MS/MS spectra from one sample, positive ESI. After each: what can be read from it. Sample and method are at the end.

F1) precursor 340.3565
++++ (>50%):
340.357 [C22H46NO+ precursor]
++ (5-20%):
322.347 [C22H44N+],338.341
+ (<5%):
97.102 [C7H13+],98.097 [C6H12N+],109.102 [C8H13+],111.115,126.130,256.260,323.349,324.355
ID: Composition C22H46NO+; not identified further. It comes off at 9.4 min.

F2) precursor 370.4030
++++ (>50%):
282.315 [C19H40N+],300.326 [C19H42NO+]
++ (5-20%):
283.319,284.331 [C19H42N+],301.330,370.404 [C24H52NO+ precursor]
+ (<5%):
114.128,128.146,142.155,156.175,170.191,184.206,198.221,212.238,226.251,240.271,254.284,268.300 [C18H38N+],285.335,326.384,338.375
ID: Composition C24H52NO+; not identified further. Class: Organonitrogen compounds. It comes off at 11.4 min.

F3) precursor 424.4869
++++ (>50%):
424.487 [C29H62N+ precursor]
+++ (20-50%):
338.377 [C23H48N+]
++ (5-20%):
339.377,364.398
+ (<5%):
97.103,123.123,155.107,168.067,169.010,172.206 [C11H26N+],228.269 [C15H34N+],256.289,284.337,300.328,314.364,323.335,336.362,340.359,340.387,341.370,352.392,355.322,365.408,368.391,394.403,406.418,422.193,422.477
ID: Composition C29H62N+; not identified further. Class: Organonitrogen compounds. It comes off at 10.2 min.

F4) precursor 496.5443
++++ (>50%):
300.326 [C19H42NO+]
+++ (20-50%):
301.335,494.560
++ (5-20%):
240.272,268.301 [C18H38N+],282.319,296.331 [C20H42N+],324.317,338.380 [C23H48N+]
+ (<5%):
128.143,171.058,172.202,175.010,198.227,211.003,216.227,230.244,242.278,284.342,296.285,318.785,342.340,351.375,352.369,386.922,394.458,410.434 [C27H56NO+],476.517
ID: Composition C33H70NO+; not identified further. It comes off at 11.8 min.

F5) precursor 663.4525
++++ (>50%):
495.265 [C30H40O4P+],551.329 [C34H48O4P+]
+++ (20-50%):
439.203 [C26H32O4P+],496.269,552.332,607.392 [C38H56O4P+]
++ (5-20%):
383.141 [C22H24O4P+],440.206,608.393,663.456 [C42H64O4P+ precursor]
+ (<5%):
147.118,327.077 [C18H16O4P+],363.173,384.143,441.208,497.273,553.332,609.394
ID: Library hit: Tris(2,4-di-tert-butylphenyl)phosphate; C42H63O4P; [M+H]+; CC(C)(C)c1ccc(OP(=O)(Oc2ccc(C(C)(C)C)cc2C(C)(C)C)Oc2ccc(C(C)(C)C)cc2C(C)(C)C)c(C(C)(C)C)c1. Regioisomers cannot be ruled out by MS2. Belongs to Organic phosphoric acids and derivatives. It comes off at 10.2 min.

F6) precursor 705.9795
++++ (>50%):
644.010 [C19H22FKO19S+•]
+++ (20-50%):
602.022 [C17H22FKNO17S+],645.021,705.981
++ (5-20%):
582.027,622.032 [C19H21KNO20+],685.924,685.972 [C19H21KNO20S2+],703.974
+ (<5%):
329.863,455.945,490.920,520.017,535.879,562.001,641.886,642.385,663.976
ID: Formula C19H22FNO20S2 ([M+K]+), rings plus double bonds: 9. No structure assigned. It comes off at 13.3 min.

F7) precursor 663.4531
++++ (>50%):
495.265 [C30H40O4P+],551.327 [C34H48O4P+]
+++ (20-50%):
439.203 [C26H32O4P+],496.268,552.331,607.390 [C38H56O4P+]
++ (5-20%):
383.140 [C22H24O4P+],440.206,497.272,608.394,663.451 [C42H64O4P+ precursor]
+ (<5%):
307.107,327.081,363.172,384.143,441.209,553.333,609.403
ID: [M+H]+ of Tris(2,4-di-tert-butylphenyl)phosphate (C42H63O4P); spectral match. CC(C)(C)c1ccc(OP(=O)(Oc2ccc(C(C)(C)C)cc2C(C)(C)C)Oc2ccc(C(C)(C)C)cc2C(C)(C)C)c(C(C)(C)C)c1. Belongs to Organic acids and derivatives / Organic phosphoric acids and derivatives. It comes off at 10.2 min.

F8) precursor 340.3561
++++ (>50%):
340.356 [C22H46NO+ precursor]
++ (5-20%):
322.346 [C22H44N+]
+ (<5%):
95.088,97.102 [C7H13+],98.098,109.102 [C8H13+],111.119,323.349,324.352,338.343
ID: Likely formula C22H45NO ([M+H]+, ion C22H46NO+). It comes off at 9.5 min.
Structure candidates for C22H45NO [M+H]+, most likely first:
- 2-[[(Z)-icos-11-enyl]amino]ethanol, CCCCCCCCC=CCCCCCCCCCCNCCO, p=0.28
- 3-(nonadec-1-enylamino)propan-1-ol, CCCCCCCCCCCCCCCCCC=CNCCCO, p=0.06
- CCCCCCCCCCCCCCCCC1CCC(O)C(C)N1 (in silico), p=0.03
- none of these, p=0.63

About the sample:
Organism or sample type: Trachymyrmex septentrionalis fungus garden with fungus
Mass spectrometer: maXis
Sample: method: C18 reverse phase, ESI positive, maXis Q-TOF; extract: dichloromethane-methanol 2:1; strain: JKS1884; material: fungus garden
Dataset: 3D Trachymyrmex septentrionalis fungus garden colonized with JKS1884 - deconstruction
